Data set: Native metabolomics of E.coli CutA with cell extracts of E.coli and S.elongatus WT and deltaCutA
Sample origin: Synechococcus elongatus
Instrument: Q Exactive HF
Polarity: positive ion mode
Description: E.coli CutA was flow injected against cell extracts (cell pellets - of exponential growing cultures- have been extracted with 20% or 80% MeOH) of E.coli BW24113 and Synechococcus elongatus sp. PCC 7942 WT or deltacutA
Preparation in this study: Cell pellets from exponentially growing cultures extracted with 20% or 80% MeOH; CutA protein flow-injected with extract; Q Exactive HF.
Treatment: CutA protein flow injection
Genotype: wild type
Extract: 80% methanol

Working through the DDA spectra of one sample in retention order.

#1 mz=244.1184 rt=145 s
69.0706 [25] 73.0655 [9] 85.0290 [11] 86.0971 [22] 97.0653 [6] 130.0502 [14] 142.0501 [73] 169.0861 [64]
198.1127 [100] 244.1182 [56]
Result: Ion formula C11H18NO5+; adduct and structure open.
Assigned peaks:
m/z 244.1182 C11H18NO5+ precursor
m/z 198.1127 C10H16NO3+ loss of CH2O2
m/z 169.0861 C9H13O3+ loss of C2H5NO2
m/z 142.0501 C6H8NO3+ loss of C5H10O2
m/z 130.0502 C5H8NO3+ loss of C6H10O2
m/z 97.0653 C6H9O+ loss of C5H9NO4
m/z 86.0971 C5H12N+ loss of C6H6O5
m/z 85.0290 C4H5O2+ loss of C7H13NO3
m/z 73.0655 C4H9O+ loss of C7H9NO4
m/z 69.0706 C5H9+ loss of C6H9NO5

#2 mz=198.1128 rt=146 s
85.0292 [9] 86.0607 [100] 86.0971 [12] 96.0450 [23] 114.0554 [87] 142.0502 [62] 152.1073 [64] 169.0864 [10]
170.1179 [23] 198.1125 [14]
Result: Ion formula C10H16NO3+; adduct and structure open.
Assigned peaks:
m/z 198.1125 C10H16NO3+ precursor
m/z 170.1179 C9H16NO2+ loss of CO
m/z 169.0864 C9H13O3+ loss of CH3N
m/z 152.1073 C9H14NO+ loss of CH2O2
m/z 142.0502 C6H8NO3+ loss of C4H8
m/z 114.0554 C5H8NO2+ loss of C5H8O
m/z 96.0450 C5H6NO+ loss of C5H10O2
m/z 86.0971 C5H12N+ loss of C5H4O3
m/z 86.0607 C4H8NO+ loss of C6H8O2
m/z 85.0292 C4H5O2+ loss of C6H11NO

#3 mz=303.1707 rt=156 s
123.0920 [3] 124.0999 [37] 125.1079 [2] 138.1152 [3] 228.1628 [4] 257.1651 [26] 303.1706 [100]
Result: Ion formula C17H23N2O3+; adduct and structure open.
Assigned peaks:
m/z 303.1706 C17H23N2O3+ precursor
m/z 257.1651 C16H21N2O+ loss of CH2O2
m/z 125.1079 C7H13N2+ loss of C10H10O3
m/z 123.0920 C7H11N2+ loss of C10H12O3

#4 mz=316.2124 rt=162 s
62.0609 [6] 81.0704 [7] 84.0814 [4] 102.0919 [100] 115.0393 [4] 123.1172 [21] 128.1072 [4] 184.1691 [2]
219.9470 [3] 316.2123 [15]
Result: C16H30NO5+; most likely C16H29NO5 as [M+H]+. No structure assigned.
Assigned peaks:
m/z 316.2123 C16H30NO5+ precursor
m/z 123.1172 C9H15+ loss of C7H15NO5
m/z 102.0919 C5H12NO+
m/z 81.0704 C6H9+
m/z 62.0609 C2H8NO+
Ranked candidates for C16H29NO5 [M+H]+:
COC(=O)CCC(=O)OCCN1C(C)(C)CC(O)CC1(C)C 0.11
CC1(C)CC(OC(=O)CCCC(=O)O)CC(C)(C)N1CCO (in silico) 0.03
COC(=O)CCC(=O)OC1CC(C)(C)N(CCO)C(C)(C)C1 (in silico) 0.03
other 0.83

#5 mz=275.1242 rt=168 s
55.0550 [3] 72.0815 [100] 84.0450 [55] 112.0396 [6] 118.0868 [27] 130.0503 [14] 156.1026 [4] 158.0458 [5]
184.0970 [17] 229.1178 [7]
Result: C11H19N2O6+; most likely C11H18N2O6 as [M+H]+. No structure assigned.
Assigned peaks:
m/z 184.0970 C9H14NO3+ loss of C2H5NO3
m/z 158.0458 C6H8NO4+ loss of C5H11NO2
m/z 156.1026 C8H14NO2+ loss of C3H5NO4
m/z 130.0503 C5H8NO3+ loss of C6H11NO3
m/z 118.0868 C5H12NO2+ loss of C6H7NO4
m/z 112.0396 C5H6NO2+ loss of C6H13NO4
m/z 84.0450 C4H6NO+ loss of C7H13NO5
m/z 72.0815 C4H10N+
Ranked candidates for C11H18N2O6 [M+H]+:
CC(C)C(NC(=O)CCC(NC=O)C(=O)O)C(=O)O (in silico) 0.19
other 0.81

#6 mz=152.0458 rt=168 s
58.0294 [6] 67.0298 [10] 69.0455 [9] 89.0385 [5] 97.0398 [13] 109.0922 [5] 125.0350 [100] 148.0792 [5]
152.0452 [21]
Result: Ion formula C6H6N3O2+; adduct and structure open.
Assigned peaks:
m/z 152.0452 C6H6N3O2+ precursor
m/z 125.0350 C5H5N2O2+ loss of HCN
m/z 97.0398 C4H5N2O+ loss of C2HNO
m/z 69.0455 C3H5N2+ loss of C3HNO2
m/z 67.0298 C3H3N2+ loss of C3H3NO2
m/z 58.0294 C2H4NO+ loss of C4H2N2O

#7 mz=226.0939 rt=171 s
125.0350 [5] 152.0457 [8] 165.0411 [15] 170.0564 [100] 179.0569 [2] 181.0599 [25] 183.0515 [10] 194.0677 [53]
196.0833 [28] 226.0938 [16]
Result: Ion formula C8H12N5O3+; adduct and structure open. Class: Imidazopyrimidines.
Assigned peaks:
m/z 226.0938 C8H12N5O3+ precursor
m/z 196.0833 C7H10N5O2+ loss of CH2O
m/z 194.0677 C7H8N5O2+ loss of CH4O
m/z 183.0515 C6H7N4O3+ loss of C2H5N
m/z 181.0599 C6H7N5O2+•
m/z 170.0564 C6H8N3O3+ loss of C2H4N2
m/z 165.0411 C6H5N4O2+ loss of C2H7NO
m/z 152.0457 C6H6N3O2+ loss of C2H6N2O
m/z 125.0350 C5H5N2O2+ loss of C3H7N3O

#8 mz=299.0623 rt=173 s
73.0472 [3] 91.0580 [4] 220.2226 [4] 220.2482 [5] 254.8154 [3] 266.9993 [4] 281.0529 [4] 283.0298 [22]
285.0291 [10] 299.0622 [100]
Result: No annotation.

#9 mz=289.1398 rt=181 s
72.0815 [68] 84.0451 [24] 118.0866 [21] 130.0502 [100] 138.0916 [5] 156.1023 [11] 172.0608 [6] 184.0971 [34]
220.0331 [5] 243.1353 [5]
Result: C12H21N2O6+; most likely C12H20N2O6 as [M+H]+. No structure assigned. Class: Carboxylic acids and derivatives.
Assigned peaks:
m/z 243.1353 C11H19N2O4+ loss of CH2O2
m/z 184.0971 C9H14NO3+ loss of C3H7NO3
m/z 172.0608 C7H10NO4+ loss of C5H11NO2
m/z 156.1023 C8H14NO2+ loss of C4H7NO4
m/z 138.0916 C8H12NO+ loss of C4H9NO5
m/z 130.0502 C5H8NO3+ loss of C7H13NO3
m/z 118.0866 C5H12NO2+ loss of C7H9NO4
m/z 84.0451 C4H6NO+
m/z 72.0815 C4H10N+
Ranked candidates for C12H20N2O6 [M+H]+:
CC(=O)NC(CCC(=O)NC(C(=O)O)C(C)C)C(=O)O (in silico) 0.22
other 0.78

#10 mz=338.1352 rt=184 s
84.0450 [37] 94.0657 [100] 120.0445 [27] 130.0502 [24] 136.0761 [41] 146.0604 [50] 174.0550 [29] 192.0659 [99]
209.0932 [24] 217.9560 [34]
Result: C15H20N3O6+; most likely C15H19N3O6 as [M+H]+. No structure assigned.
Assigned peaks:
m/z 209.0932 C10H13N2O3+ loss of C5H7NO3
m/z 192.0659 C10H10NO3+ loss of C5H10N2O3
m/z 174.0550 C10H8NO2+ loss of C5H12N2O4
m/z 146.0604 C9H8NO+ loss of C6H12N2O5
m/z 136.0761 C8H10NO+
m/z 130.0502 C5H8NO3+
m/z 120.0445 C7H6NO+
m/z 94.0657 C6H8N+
m/z 84.0450 C4H6NO+
Ranked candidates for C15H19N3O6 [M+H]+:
Nc1ccccc1C(=O)CC(NC(=O)CCC(N)C(=O)O)C(=O)O (in silico) 0.20
other 0.80

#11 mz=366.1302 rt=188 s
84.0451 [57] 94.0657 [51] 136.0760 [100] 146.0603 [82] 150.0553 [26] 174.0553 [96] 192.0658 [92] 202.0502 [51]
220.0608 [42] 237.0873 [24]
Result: C16H20N3O7+; most likely C16H19N3O7 as [M+H]+. No structure assigned.
Assigned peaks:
m/z 237.0873 C11H13N2O4+ loss of C5H7NO3
m/z 220.0608 C11H10NO4+ loss of C5H10N2O3
m/z 202.0502 C11H8NO3+ loss of C5H12N2O4
m/z 192.0658 C10H10NO3+ loss of C6H10N2O4
m/z 174.0553 C10H8NO2+ loss of C6H12N2O5
m/z 150.0553 C8H8NO2+
m/z 146.0603 C9H8NO+
m/z 136.0760 C8H10NO+
m/z 94.0657 C6H8N+
m/z 84.0451 C4H6NO+
Ranked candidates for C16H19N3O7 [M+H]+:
NC(CCC(=O)NC(CC(=O)c1ccccc1NC=O)C(=O)O)C(=O)O (in silico) 0.15
other 0.85

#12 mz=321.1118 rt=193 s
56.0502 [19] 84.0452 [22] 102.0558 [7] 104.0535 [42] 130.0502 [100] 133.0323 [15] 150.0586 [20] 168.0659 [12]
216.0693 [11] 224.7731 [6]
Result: C12H21N2O6S+; most likely C12H20N2O6S as [M+H]+. No structure assigned. Class: Carboxylic acids and derivatives.
Assigned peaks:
m/z 216.0693 C9H14NO3S+ loss of C3H7NO3
m/z 168.0659 C8H10NO3+ loss of C4H11NO3S
m/z 150.0586 C5H12NO2S+ loss of C7H9NO4
m/z 133.0323 C5H9O2S+ loss of C7H12N2O4
m/z 130.0502 C5H8NO3+ loss of C7H13NO3S
m/z 104.0535 C4H10NS+
m/z 102.0558 C4H8NO2+
m/z 84.0452 C4H6NO+
m/z 56.0502 C3H6N+
Ranked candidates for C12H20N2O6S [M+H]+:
CSCCC(NC(=O)CCC(NC(C)=O)C(=O)O)C(=O)O (in silico) 0.22
other 0.78

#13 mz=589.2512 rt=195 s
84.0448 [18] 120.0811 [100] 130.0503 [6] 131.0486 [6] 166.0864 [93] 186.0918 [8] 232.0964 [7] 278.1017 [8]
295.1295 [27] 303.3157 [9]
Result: Ion formula C28H37N4O10+; adduct and structure open. Class: Carboxylic acids and derivatives.
Assigned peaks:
m/z 295.1295 C14H19N2O5+
m/z 186.0918 C12H12NO+
m/z 166.0864 C9H12NO2+
m/z 130.0503 C5H8NO3+
m/z 120.0811 C8H10N+
m/z 84.0448 C4H6NO+
Ranked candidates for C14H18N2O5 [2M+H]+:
Glutamylphenylalanine, NC(CCC(=O)NC(Cc1ccccc1)C(=O)O)C(=O)O 0.30
other 0.70

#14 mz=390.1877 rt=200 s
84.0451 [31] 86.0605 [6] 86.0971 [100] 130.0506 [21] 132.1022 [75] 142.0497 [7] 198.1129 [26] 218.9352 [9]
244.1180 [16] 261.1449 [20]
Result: C16H28N3O8+; most likely C16H27N3O8 as [M+H]+. No structure assigned.
Assigned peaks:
m/z 261.1449 C11H21N2O5+ loss of C5H7NO3
m/z 244.1180 C11H18NO5+ loss of C5H10N2O3
m/z 198.1129 C10H16NO3+ loss of C6H12N2O5
m/z 142.0497 C6H8NO3+
m/z 132.1022 C6H14NO2+
m/z 130.0506 C5H8NO3+
m/z 86.0971 C5H12N+
m/z 86.0605 C4H8NO+
m/z 84.0451 C4H6NO+
Ranked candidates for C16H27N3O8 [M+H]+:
CC(C)CC(NC(=O)CCC(NC(=O)CCC(N)C(=O)O)C(=O)O)C(=O)O (in silico) 0.19
other 0.81

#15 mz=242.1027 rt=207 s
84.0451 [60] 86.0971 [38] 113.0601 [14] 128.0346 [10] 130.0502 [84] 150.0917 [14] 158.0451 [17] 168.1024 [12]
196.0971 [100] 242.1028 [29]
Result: Ion formula C11H16NO5+; adduct and structure open. Class: Carboxylic acids and derivatives.
Assigned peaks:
m/z 242.1028 C11H16NO5+ precursor
m/z 196.0971 C10H14NO3+ loss of CH2O2
m/z 168.1024 C9H14NO2+ loss of C2H2O3
m/z 158.0451 C6H8NO4+ loss of C5H8O
m/z 150.0917 C9H12NO+ loss of C2H4O4
m/z 130.0502 C5H8NO3+ loss of C6H8O2
m/z 128.0346 C5H6NO3+ loss of C6H10O2
m/z 113.0601 C6H9O2+ loss of C5H7NO3
m/z 86.0971 C5H12N+ loss of C6H4O5
m/z 84.0451 C4H6NO+ loss of C7H10O4

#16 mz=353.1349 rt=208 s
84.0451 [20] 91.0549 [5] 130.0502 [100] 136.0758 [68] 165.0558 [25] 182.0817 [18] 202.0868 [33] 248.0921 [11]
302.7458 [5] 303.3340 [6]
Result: C16H21N2O7+; most likely C16H20N2O7 as [M+H]+. No structure assigned.
Assigned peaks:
m/z 248.0921 C13H14NO4+ loss of C3H7NO3
m/z 202.0868 C12H12NO2+ loss of C4H9NO5
m/z 182.0817 C9H12NO3+ loss of C7H9NO4
m/z 165.0558 C9H9O3+ loss of C7H12N2O4
m/z 136.0758 C8H10NO+
m/z 130.0502 C5H8NO3+
m/z 91.0549 C7H7+
m/z 84.0451 C4H6NO+
Ranked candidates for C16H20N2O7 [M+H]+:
CC(=O)NC(CCC(=O)NC(Cc1ccc(O)cc1)C(=O)O)C(=O)O (in silico) 0.21
other 0.79

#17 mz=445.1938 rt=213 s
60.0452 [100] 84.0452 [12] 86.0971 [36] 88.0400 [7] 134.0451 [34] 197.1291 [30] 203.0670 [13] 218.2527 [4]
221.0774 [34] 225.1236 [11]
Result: C18H29N4O9+; most likely C18H28N4O9 as [M+H]+. No structure assigned. Class: Polypeptides.
Assigned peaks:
m/z 225.1236 C11H17N2O3+
m/z 221.0774 C7H13N2O6+
m/z 203.0670 C7H11N2O5+
m/z 197.1291 C10H17N2O2+
m/z 134.0451 C4H8NO4+
m/z 88.0400 C3H6NO2+
m/z 86.0971 C5H12N+
m/z 84.0452 C4H6NO+
m/z 60.0452 C2H6NO+
Ranked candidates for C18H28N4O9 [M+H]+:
CC(C)CC(NC(=O)C1CCC(=O)N1)C(=O)NC(CO)C(=O)NC(CC(=O)O)C(=O)O (in silico) 0.17
CCC(C)C(NC(=O)C1CCC(=O)N1)C(=O)NC(CO)C(=O)NC(CC(=O)O)C(=O)O (in silico) 0.03
other 0.80

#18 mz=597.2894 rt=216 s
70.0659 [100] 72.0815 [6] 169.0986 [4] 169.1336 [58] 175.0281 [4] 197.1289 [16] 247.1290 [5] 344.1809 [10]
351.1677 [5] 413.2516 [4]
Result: C26H41N6O10+; most likely C26H40N6O10 as [M+H]+. No structure assigned.
Assigned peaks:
m/z 351.1677 C16H23N4O5+
m/z 247.1290 C10H19N2O5+
m/z 197.1289 C10H17N2O2+
m/z 169.1336 C9H17N2O+
m/z 169.0986 C8H13N2O2+
m/z 72.0815 C4H10N+
m/z 70.0659 C4H8N+

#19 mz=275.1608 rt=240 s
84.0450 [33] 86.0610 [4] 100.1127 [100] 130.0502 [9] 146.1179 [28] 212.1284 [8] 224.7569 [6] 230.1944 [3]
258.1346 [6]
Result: Level 3: related to the [M+H]+ ion of gamma-Glutamylleucine, CC(C)CC(NC(=O)CCC(N)C(=O)O)C(=O)O, with +CH2 (+14.0157 Da). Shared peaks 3, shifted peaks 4. So [M+H]+ of C12H22N2O5. Probably one more CH2 (methylated form or homolog); the site is not known.
Assigned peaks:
m/z 258.1346 C12H20NO5+ loss of NH3
m/z 212.1284 C11H18NO3+ loss of CH5NO2
m/z 146.1179 C7H16NO2+ loss of C5H7NO3
m/z 130.0502 C5H8NO3+ loss of C7H15NO2
m/z 100.1127 C6H14N+ loss of C6H9NO5
m/z 86.0610 C4H8NO+ loss of C8H15NO4
m/z 84.0450 C4H6NO+ loss of C8H17NO4

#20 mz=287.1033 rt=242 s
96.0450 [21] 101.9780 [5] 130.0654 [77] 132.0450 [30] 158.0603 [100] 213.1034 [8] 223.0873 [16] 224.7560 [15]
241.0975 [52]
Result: C15H15N2O4+; most likely C15H14N2O4 as [M+H]+. No structure assigned.
Assigned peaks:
m/z 241.0975 C14H13N2O2+ loss of CH2O2
m/z 223.0873 C14H11N2O+ loss of CH2O2 + H2O
m/z 213.1034 C13H13N2O+ loss of C2H2O3
m/z 158.0603 C10H8NO+ loss of C5H7NO3
m/z 132.0450 C8H6NO+ loss of C7H9NO3
m/z 130.0654 C9H8N+ loss of C6H7NO4
m/z 96.0450 C5H6NO+ loss of C10H9NO3

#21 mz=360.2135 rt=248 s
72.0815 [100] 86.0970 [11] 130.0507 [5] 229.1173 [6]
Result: C16H30N3O6+; most likely C16H29N3O6 as [M+H]+. No structure assigned. Class: Carboxylic acids and derivatives.
Assigned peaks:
m/z 130.0507 C5H8NO3+
m/z 86.0970 C5H12N+
m/z 72.0815 C4H10N+

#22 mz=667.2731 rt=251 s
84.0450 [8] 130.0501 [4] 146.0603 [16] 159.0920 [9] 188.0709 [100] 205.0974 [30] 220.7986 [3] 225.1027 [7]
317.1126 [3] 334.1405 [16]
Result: Ion formula C32H39N6O10+; adduct and structure open. Class: Carboxylic acids and derivatives.
Assigned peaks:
m/z 334.1405 C16H20N3O5+
m/z 225.1027 C14H13N2O+
m/z 205.0974 C11H13N2O2+
m/z 188.0709 C11H10NO2+
m/z 159.0920 C10H11N2+
m/z 146.0603 C9H8NO+
m/z 130.0501 C5H8NO3+
m/z 84.0450 C4H6NO+
Ranked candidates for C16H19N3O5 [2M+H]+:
Golotimod, NC(CCC(=O)NC(Cc1c[nH]c2ccccc12)C(=O)O)C(=O)O 0.30
other 0.70

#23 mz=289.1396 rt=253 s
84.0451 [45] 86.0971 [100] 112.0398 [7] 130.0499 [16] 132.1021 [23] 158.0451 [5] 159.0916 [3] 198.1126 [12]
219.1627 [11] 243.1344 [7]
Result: C12H21N2O6+; most likely C12H20N2O6 as [M+H]+. No structure assigned.
Assigned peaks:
m/z 243.1344 C11H19N2O4+ loss of CH2O2
m/z 198.1126 C10H16NO3+ loss of C2H5NO3
m/z 158.0451 C6H8NO4+ loss of C6H13NO2
m/z 132.1021 C6H14NO2+ loss of C6H7NO4
m/z 130.0499 C5H8NO3+ loss of C7H13NO3
m/z 112.0398 C5H6NO2+ loss of C7H15NO4
m/z 86.0971 C5H12N+
m/z 84.0451 C4H6NO+

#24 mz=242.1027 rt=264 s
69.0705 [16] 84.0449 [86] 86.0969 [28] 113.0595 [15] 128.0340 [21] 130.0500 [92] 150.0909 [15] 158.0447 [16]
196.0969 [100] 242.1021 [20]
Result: Ion formula C11H16NO5+; adduct and structure open. Class: Carboxylic acids and derivatives.
Assigned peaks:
m/z 242.1021 C11H16NO5+ precursor
m/z 196.0969 C10H14NO3+ loss of CH2O2
m/z 158.0447 C6H8NO4+ loss of C5H8O
m/z 130.0500 C5H8NO3+ loss of C6H8O2
m/z 128.0340 C5H6NO3+ loss of C6H10O2
m/z 113.0595 C6H9O2+ loss of C5H7NO3
m/z 86.0969 C5H12N+ loss of C6H4O5
m/z 84.0449 C4H6NO+ loss of C7H10O4
m/z 69.0705 C5H9+ loss of C6H7NO5

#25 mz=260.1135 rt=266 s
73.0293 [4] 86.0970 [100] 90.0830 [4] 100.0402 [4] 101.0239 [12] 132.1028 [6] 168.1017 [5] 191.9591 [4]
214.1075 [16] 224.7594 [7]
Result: C11H18NO6+; most likely C11H17NO6 as [M+H]+. No structure assigned. Class: Carboxylic acids and derivatives.
Assigned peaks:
m/z 214.1075 C10H16NO4+ loss of CH2O2
m/z 168.1017 C9H14NO2+ loss of C2H4O4
m/z 132.1028 C6H14NO2+ loss of C5H4O4
m/z 101.0239 C4H5O3+ loss of C7H13NO3
m/z 100.0402 C4H6NO2+ loss of C7H12O4
m/z 86.0970 C5H12N+ loss of C6H6O6
m/z 73.0293 C3H5O2+ loss of C8H13NO4

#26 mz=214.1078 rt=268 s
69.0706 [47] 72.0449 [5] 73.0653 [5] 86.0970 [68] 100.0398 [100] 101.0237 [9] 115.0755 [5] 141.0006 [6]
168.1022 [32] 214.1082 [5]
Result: Ion formula C10H16NO4+; adduct and structure open. Co-elutes with 25, which gives this ion as a fragment: possibly formed in the source.
Assigned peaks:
m/z 214.1082 C10H16NO4+ precursor
m/z 168.1022 C9H14NO2+ loss of CH2O2
m/z 115.0755 C6H11O2+ loss of C4H5NO2
m/z 101.0237 C4H5O3+ loss of C6H11NO
m/z 100.0398 C4H6NO2+ loss of C6H10O2
m/z 86.0970 C5H12N+ loss of C5H4O4
m/z 73.0653 C4H9O+ loss of C6H7NO3
m/z 72.0449 C3H6NO+ loss of C7H10O3
m/z 69.0706 C5H9+ loss of C5H7NO4

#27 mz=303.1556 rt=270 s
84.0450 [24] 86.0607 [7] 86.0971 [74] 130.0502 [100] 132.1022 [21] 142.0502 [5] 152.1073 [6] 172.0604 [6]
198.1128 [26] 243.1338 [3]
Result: C13H23N2O6+; most likely C13H22N2O6 as [M+H]+. No structure assigned.
Assigned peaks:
m/z 198.1128 C10H16NO3+ loss of C3H7NO3
m/z 172.0604 C7H10NO4+ loss of C6H13NO2
m/z 152.1073 C9H14NO+ loss of C4H9NO5
m/z 142.0502 C6H8NO3+ loss of C7H15NO3
m/z 132.1022 C6H14NO2+ loss of C7H9NO4
m/z 130.0502 C5H8NO3+ loss of C8H15NO3
m/z 86.0971 C5H12N+
m/z 86.0607 C4H8NO+
m/z 84.0450 C4H6NO+
Ranked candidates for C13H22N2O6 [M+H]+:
CC(=O)NC(CCC(=O)NC(CC(C)C)C(=O)O)C(=O)O (in silico) 0.19
other 0.81

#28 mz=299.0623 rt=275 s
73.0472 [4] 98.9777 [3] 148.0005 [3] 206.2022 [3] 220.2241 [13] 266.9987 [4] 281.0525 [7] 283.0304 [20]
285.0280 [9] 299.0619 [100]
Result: Unassigned.

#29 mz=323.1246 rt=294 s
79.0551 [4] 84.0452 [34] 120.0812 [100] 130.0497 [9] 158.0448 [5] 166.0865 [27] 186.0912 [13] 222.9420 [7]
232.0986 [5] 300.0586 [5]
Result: C15H19N2O6+; most likely C15H18N2O6 as [M+H]+. No structure assigned. Class: Carboxylic acids and derivatives.
Assigned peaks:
m/z 232.0986 C13H14NO3+ loss of C2H5NO3
m/z 186.0912 C12H12NO+ loss of C3H7NO5
m/z 166.0865 C9H12NO2+ loss of C6H7NO4
m/z 158.0448 C6H8NO4+ loss of C9H11NO2
m/z 130.0497 C5H8NO3+ loss of C10H11NO3
m/z 120.0812 C8H10N+
m/z 84.0452 C4H6NO+
m/z 79.0551 C6H7+
Ranked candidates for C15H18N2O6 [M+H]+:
O=CNC(CCC(=O)NC(Cc1ccccc1)C(=O)O)C(=O)O (in silico) 0.18
other 0.82

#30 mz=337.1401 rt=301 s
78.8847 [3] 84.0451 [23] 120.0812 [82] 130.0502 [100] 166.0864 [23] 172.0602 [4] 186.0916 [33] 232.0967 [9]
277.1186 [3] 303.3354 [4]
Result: C16H21N2O6+; most likely C16H20N2O6 as [M+H]+. No structure assigned.
Assigned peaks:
m/z 186.0916 C12H12NO+ loss of C4H9NO5
m/z 172.0602 C7H10NO4+ loss of C9H11NO2
m/z 166.0864 C9H12NO2+ loss of C7H9NO4
m/z 130.0502 C5H8NO3+
m/z 120.0812 C8H10N+
m/z 84.0451 C4H6NO+
Ranked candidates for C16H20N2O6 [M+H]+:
CC(=O)NC(CCC(=O)NC(Cc1ccccc1)C(=O)O)C(=O)O (in silico) 0.19
other 0.81

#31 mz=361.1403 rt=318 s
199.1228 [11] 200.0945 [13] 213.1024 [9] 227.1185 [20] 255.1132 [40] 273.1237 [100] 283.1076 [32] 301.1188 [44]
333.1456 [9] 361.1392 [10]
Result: C18H21N2O6+; most likely C18H20N2O6 as [M+H]+. No structure assigned.
Assigned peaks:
m/z 361.1392 C18H21N2O6+ precursor
m/z 333.1456 C17H21N2O5+ loss of CO
m/z 301.1188 C16H17N2O4+ loss of C2H4O2
m/z 273.1237 C15H17N2O3+ loss of C3H4O3
m/z 255.1132 C15H15N2O2+ loss of C3H6O4
m/z 227.1185 C14H15N2O+ loss of C4H6O5
m/z 213.1024 C13H13N2O+ loss of C5H8O5
m/z 200.0945 C12H12N2O+•
m/z 199.1228 C13H15N2+ loss of C5H6O6
Ranked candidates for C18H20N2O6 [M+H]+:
CC1=C(CCC(=O)O)C(=Cc2[nH]c(C=O)c(C)c2CCC(=O)O)NC1=O (in silico) 0.09
Cc1c(-c2[nH]c(C=O)c(CCC(=O)O)c2C)[nH]c(C=O)c1CCC(=O)O (in silico) 0.03
Cc1c(C=O)[nH]c(-c2[nH]c(C=O)c(C)c2CCC(=O)O)c1CCC(=O)O (in silico) 0.03
other 0.85

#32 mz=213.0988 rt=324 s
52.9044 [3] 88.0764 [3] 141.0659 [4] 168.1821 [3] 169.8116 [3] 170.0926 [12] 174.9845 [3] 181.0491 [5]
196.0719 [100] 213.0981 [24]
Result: C8H13N4O3+; most likely C8H12N4O3 as [M+H]+. No structure assigned.
Assigned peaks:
m/z 213.0981 C8H13N4O3+ precursor
m/z 196.0719 C8H10N3O3+ loss of NH3
m/z 170.0926 C7H12N3O2+ loss of HNCO
m/z 141.0659 C6H9N2O2+ loss of C2H4N2O

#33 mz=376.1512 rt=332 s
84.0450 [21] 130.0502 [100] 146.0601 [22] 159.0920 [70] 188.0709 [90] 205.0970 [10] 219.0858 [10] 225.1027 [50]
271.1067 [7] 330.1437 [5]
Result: C18H22N3O6+; most likely C18H21N3O6 as [M+H]+. No structure assigned.
Assigned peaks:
m/z 225.1027 C14H13N2O+ loss of C4H9NO5
m/z 205.0970 C11H13N2O2+ loss of C7H9NO4
m/z 188.0709 C11H10NO2+ loss of C7H12N2O4
m/z 159.0920 C10H11N2+
m/z 146.0601 C9H8NO+
m/z 130.0502 C5H8NO3+
m/z 84.0450 C4H6NO+
Ranked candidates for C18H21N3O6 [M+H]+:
CC(=O)NC(CCC(=O)NC(Cc1c[nH]c2ccccc12)C(=O)O)C(=O)O (in silico) 0.22
other 0.78

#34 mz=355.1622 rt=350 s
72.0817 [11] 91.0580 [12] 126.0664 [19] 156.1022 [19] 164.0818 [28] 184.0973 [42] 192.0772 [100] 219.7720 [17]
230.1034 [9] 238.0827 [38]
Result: C15H23N4O6+; most likely C15H22N4O6 as [M+H]+. No structure assigned.
Assigned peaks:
m/z 238.0827 C10H12N3O4+ loss of C5H11NO2
m/z 230.1034 C10H16NO5+ loss of C5H7N3O
m/z 192.0772 C9H10N3O2+ loss of C6H13NO4
m/z 184.0973 C9H14NO3+ loss of C6H9N3O3
m/z 164.0818 C8H10N3O+ loss of C7H13NO5
m/z 156.1022 C8H14NO2+ loss of C7H9N3O4
m/z 126.0664 C5H8N3O+
m/z 72.0817 C4H10N+

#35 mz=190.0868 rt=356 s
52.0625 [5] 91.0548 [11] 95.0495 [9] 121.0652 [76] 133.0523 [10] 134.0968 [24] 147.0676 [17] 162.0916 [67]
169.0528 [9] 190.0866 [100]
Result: Ion formula C11H12NO2+; adduct and structure open.
Assigned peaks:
m/z 190.0866 C11H12NO2+ precursor
m/z 162.0916 C10H12NO+ loss of CO
m/z 147.0676 C9H9NO+•
m/z 134.0968 C9H12N+ loss of C2O2
m/z 133.0523 C8H7NO+•
m/z 121.0652 C8H9O+ loss of C3H3NO
m/z 95.0495 C6H7O+ loss of C5H5NO
m/z 91.0548 C7H7+ loss of C4H5NO2

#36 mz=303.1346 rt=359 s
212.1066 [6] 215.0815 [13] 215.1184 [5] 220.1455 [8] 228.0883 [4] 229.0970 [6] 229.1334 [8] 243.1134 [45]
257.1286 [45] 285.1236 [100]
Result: C16H19N2O4+; most likely C16H18N2O4 as [M+H]+. No structure assigned.
Assigned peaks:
m/z 285.1236 C16H17N2O3+ loss of H2O
m/z 257.1286 C15H17N2O2+ loss of CH2O2
m/z 243.1134 C14H15N2O2+ loss of C2H4O2
m/z 215.1184 C13H15N2O+ loss of C3H4O3
m/z 215.0815 C12H11N2O2+ loss of C4H8O2
Ranked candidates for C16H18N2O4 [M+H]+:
C=CC1=C(C)C(=CC2=C(C)C(CCC(=O)O)C(=O)N2)NC1=O 0.22
C=CC1=C(C)C(=O)NC1=CC1=C(C)C(CCC(=O)O)C(=O)N1 0.22
other 0.56

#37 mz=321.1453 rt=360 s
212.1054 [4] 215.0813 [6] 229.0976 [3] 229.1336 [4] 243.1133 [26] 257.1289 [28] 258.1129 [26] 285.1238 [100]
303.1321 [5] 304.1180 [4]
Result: C16H21N2O5+; most likely C16H20N2O5 as [M+H]+. No structure assigned.
Assigned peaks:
m/z 285.1238 C16H17N2O3+ loss of 2 H2O
m/z 258.1129 C15H16NO3+ loss of CH5NO2
m/z 257.1289 C15H17N2O2+ loss of CH2O2 + H2O
m/z 243.1133 C14H15N2O2+ loss of C2H6O3

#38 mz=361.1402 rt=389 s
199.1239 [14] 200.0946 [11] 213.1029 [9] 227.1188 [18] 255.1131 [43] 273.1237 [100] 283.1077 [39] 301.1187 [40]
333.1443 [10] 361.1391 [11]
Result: C18H21N2O6+; most likely C18H20N2O6 as [M+H]+. No structure assigned.
Assigned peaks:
m/z 361.1391 C18H21N2O6+ precursor
m/z 301.1187 C16H17N2O4+ loss of C2H4O2
m/z 273.1237 C15H17N2O3+ loss of C3H4O3
m/z 255.1131 C15H15N2O2+ loss of C3H6O4
m/z 227.1188 C14H15N2O+ loss of C4H6O5
m/z 213.1029 C13H13N2O+ loss of C5H8O5
m/z 200.0946 C12H12N2O+•
m/z 199.1239 C13H15N2+ loss of C5H6O6
Ranked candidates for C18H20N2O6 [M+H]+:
CC1=C(CCC(=O)O)C(=Cc2[nH]c(C=O)c(C)c2CCC(=O)O)NC1=O (in silico) 0.09
Cc1c(-c2[nH]c(C=O)c(CCC(=O)O)c2C)[nH]c(C=O)c1CCC(=O)O (in silico) 0.03
Cc1c(C=O)[nH]c(-c2[nH]c(C=O)c(C)c2CCC(=O)O)c1CCC(=O)O (in silico) 0.03
other 0.85
